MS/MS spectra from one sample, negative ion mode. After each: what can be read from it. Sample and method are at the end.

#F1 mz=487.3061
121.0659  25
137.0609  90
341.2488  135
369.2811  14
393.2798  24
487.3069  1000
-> Composition C29H43O6-; not identified further.
Structure candidates for C29H44O6 [M-H]-, most likely first: antcin K, C=C(CCC(C)C1CCC2C3=C(C(=O)CC21C)C1(C)CCC(O)C(C)(O)C1CC3O)C(C)C(=O)O 13% | not listed 87%
Peaks: m/z 487.3069 C29H43O6- precursor | m/z 393.2798 C27H37O2- (loss of C2H6O4) | m/z 369.2811 C25H37O2- (loss of C4H6O4) | m/z 341.2488 C23H33O2- (loss of C6H10O4) | m/z 137.0609 C8H9O2- | m/z 121.0659 C8H9O-

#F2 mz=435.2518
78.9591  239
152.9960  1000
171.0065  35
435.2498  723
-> Likely formula C21H41O7P ([M-H]-, ion C21H40O7P-). Class: Glycerophospholipids.
Peaks: m/z 435.2498 C21H40O7P- precursor | m/z 152.9960 C3H6O5P- | m/z 78.9591 O3P-

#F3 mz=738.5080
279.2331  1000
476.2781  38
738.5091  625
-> [M-H]- of PE 18:2_18:2, C41H74NO8P (rule-based lipid annotation).
Peaks: m/z 738.5091 C41H73NO8P- precursor | m/z 279.2331 C18H31O2-

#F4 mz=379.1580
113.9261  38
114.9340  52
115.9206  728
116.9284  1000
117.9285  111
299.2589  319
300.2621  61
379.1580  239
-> No confident match or formula.

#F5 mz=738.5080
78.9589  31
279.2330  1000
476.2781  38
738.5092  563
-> Level 3: PE 18:2_18:2 | C41H74NO8P | [M-H]-.
Peaks: m/z 738.5092 C41H73NO8P- precursor | m/z 279.2330 C18H31O2-

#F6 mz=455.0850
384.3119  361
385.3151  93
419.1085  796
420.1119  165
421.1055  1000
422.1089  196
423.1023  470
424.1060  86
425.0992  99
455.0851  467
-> Not annotated.

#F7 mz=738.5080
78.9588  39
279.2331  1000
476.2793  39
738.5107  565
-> Likely formula C41H74NO8P ([M-H]-, ion C41H73NO8P-). Class: Glycerophospholipids.
Peaks: m/z 738.5107 C41H73NO8P- precursor | m/z 279.2331 C18H31O2-

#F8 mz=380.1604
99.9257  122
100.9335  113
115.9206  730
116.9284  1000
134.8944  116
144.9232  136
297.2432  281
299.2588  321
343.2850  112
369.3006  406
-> Unassigned.

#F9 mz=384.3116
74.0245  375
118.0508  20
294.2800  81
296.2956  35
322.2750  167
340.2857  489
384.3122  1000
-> Composition C22H42NO4-; not identified further. Class: Carboxylic acids and derivatives.
Peaks: m/z 384.3122 C22H42NO4- precursor | m/z 340.2857 C20H38NO3- (loss of C2H4O) | m/z 322.2750 C20H36NO2- (loss of C2H6O2) | m/z 296.2956 C19H38NO- (loss of C3H4O3) | m/z 294.2800 C19H36NO- (loss of C3H6O3) | m/z 118.0508 C4H8NO3- | m/z 74.0245 C2H4NO2-

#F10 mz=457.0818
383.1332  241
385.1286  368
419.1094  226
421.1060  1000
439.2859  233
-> Unassigned.

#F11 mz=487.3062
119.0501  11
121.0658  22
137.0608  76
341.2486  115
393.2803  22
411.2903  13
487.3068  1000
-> Composition C29H43O6-; not identified further.
Structure candidates for C29H44O6 [M-H]-, most likely first: antcin K, C=C(CCC(C)C1CCC2C3=C(C(=O)CC21C)C1(C)CCC(O)C(C)(O)C1CC3O)C(C)C(=O)O 13% | not listed 87%
Peaks: m/z 487.3068 C29H43O6- precursor | m/z 411.2903 C27H39O3- (loss of C2H4O3) | m/z 393.2803 C27H37O2- (loss of C2H6O4) | m/z 341.2486 C23H33O2- (loss of C6H10O4) | m/z 137.0608 C8H9O2- | m/z 121.0658 C8H9O- | m/z 119.0501 C8H7O-

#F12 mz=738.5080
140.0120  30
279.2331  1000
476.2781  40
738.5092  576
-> PE 18:2_18:2, C41H74NO8P, [M-H]-; phosphatidylethanolamine by its class-specific fragments.
Peaks: m/z 738.5092 C41H73NO8P- precursor | m/z 279.2331 C18H31O2-

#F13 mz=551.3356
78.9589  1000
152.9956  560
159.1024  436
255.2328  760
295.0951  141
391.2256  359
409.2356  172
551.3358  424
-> Composition C27H52O9P-; not identified further. Class: Glycerophospholipids.
Peaks: m/z 551.3358 C27H52O9P- precursor | m/z 409.2356 C19H38O7P- (loss of C8H14O2) | m/z 391.2256 C19H36O6P- (loss of C8H16O3) | m/z 295.0951 C11H20O7P- | m/z 255.2328 C16H31O2- | m/z 159.1024 C8H15O3- | m/z 152.9956 C3H6O5P- | m/z 78.9589 O3P-

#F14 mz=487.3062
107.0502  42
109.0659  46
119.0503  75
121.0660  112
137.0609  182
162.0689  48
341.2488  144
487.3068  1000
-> Composition C29H43O6-; not identified further.
Peaks: m/z 487.3068 C29H43O6- precursor | m/z 341.2488 C23H33O2- (loss of C6H10O4) | m/z 162.0689 C10H10O2-• | m/z 137.0609 C8H9O2- | m/z 121.0660 C8H9O- | m/z 119.0503 C8H7O- | m/z 109.0659 C7H9O- | m/z 107.0502 C7H7O-

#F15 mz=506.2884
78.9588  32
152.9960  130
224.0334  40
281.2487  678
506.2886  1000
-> Likely formula C24H46NO8P ([M-H]-, ion C24H45NO8P-). Class: Glycerophospholipids.
Structure candidates for C24H46NO8P [M-H]-, most likely first: CCCCCCCCC=CCCCCCCCC(=O)OCC(O)COP(=O)(O)OCCNC=O (in silico) 13% | CCCCCCCCC=CCCCCCCCC(=O)OCC(C)OP(=O)(O)OCC(N)C(=O)O 6% | not listed 81%
Peaks: m/z 506.2886 C24H45NO8P- precursor | m/z 281.2487 C18H33O2- | m/z 224.0334 C6H11NO6P- | m/z 152.9960 C3H6O5P- | m/z 78.9588 O3P-

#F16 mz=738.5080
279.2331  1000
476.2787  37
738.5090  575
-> phosphatidylethanolamine; PE 18:2_18:2; C41H74NO8P; [M-H]-.
Peaks: m/z 738.5090 C41H73NO8P- precursor | m/z 279.2331 C18H31O2-

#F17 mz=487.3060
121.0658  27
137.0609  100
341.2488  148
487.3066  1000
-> Composition C29H43O6-; not identified further.
Structure candidates for C29H44O6 [M-H]-, most likely first: antcin K, C=C(CCC(C)C1CCC2C3=C(C(=O)CC21C)C1(C)CCC(O)C(C)(O)C1CC3O)C(C)C(=O)O 13% | not listed 87%
Peaks: m/z 487.3066 C29H43O6- precursor | m/z 341.2488 C23H33O2- (loss of C6H10O4) | m/z 137.0609 C8H9O2- | m/z 121.0658 C8H9O-

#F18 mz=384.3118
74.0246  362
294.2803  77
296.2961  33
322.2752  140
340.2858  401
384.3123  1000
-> Composition C22H42NO4-; not identified further. Class: Carboxylic acids and derivatives.
Peaks: m/z 384.3123 C22H42NO4- precursor | m/z 340.2858 C20H38NO3- (loss of C2H4O) | m/z 322.2752 C20H36NO2- (loss of C2H6O2) | m/z 296.2961 C19H38NO- (loss of C3H4O3) | m/z 294.2803 C19H36NO- (loss of C3H6O3) | m/z 74.0246 C2H4NO2-

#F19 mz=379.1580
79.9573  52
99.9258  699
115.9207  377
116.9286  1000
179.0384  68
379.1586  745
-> No confident match or formula.

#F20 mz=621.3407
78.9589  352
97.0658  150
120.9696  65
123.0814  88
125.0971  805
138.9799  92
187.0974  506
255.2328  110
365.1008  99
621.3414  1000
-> Likely formula C30H55O11P ([M-H]-, ion C30H54O11P-). Class: Glycerophospholipids.
Peaks: m/z 621.3414 C30H54O11P- precursor | m/z 365.1008 C14H22O9P- | m/z 255.2328 C16H31O2- | m/z 187.0974 C9H15O4- | m/z 138.9799 C2H4O5P- | m/z 125.0971 C8H13O- | m/z 123.0814 C8H11O- | m/z 120.9696 C2H2O4P- | m/z 97.0658 C6H9O- | m/z 78.9589 O3P-
